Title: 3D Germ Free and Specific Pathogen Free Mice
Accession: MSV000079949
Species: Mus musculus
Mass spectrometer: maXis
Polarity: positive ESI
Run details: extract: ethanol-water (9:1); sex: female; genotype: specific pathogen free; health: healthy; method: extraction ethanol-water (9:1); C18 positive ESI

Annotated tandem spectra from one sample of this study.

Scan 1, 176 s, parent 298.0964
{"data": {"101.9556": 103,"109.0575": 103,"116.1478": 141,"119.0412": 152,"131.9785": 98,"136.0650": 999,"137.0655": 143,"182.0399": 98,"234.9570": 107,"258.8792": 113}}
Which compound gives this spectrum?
Ion C11H16N5O3S+, likely [M+H]+ of C11H15N5O3S; structure open. Class: 5'-deoxyribonucleosides.
Structure candidates for C11H15N5O3S [M+H]+, most likely first: 5'-methylthioadenosine, CSCC1OC(n2cnc3c(N)ncnc32)C(O)C1O, p=34%; CSC1C(O)C(CO)OC1n1cnc2c(N)ncnc21, p=5%; 2-(6-aminopurin-9-yl)-5-(2-sulfanylethyl)oxolane-3,4-diol, Nc1ncnc2c1ncn2C1OC(CCS)C(O)C1O, p=3%; other, p=58%

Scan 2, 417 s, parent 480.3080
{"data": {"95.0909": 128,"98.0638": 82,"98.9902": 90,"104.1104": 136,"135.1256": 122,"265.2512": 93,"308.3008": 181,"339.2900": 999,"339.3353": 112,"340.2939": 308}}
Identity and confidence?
lysophosphatidylethanolamine; LPE 18:1; C23H46NO7P; [M+H]+.
Assigned peaks: m/z 339.2900 C21H39O3+; m/z 265.2512 C18H33O+

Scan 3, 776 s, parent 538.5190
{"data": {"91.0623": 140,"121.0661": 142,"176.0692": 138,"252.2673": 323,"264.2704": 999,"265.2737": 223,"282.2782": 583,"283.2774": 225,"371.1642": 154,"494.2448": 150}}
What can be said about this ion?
Lipid: Cer 18:1;O2/16:0 (C34H67NO3, [M+H]+).
Assigned peaks: m/z 282.2782 C18H36NO+; m/z 252.2673 C17H34N+
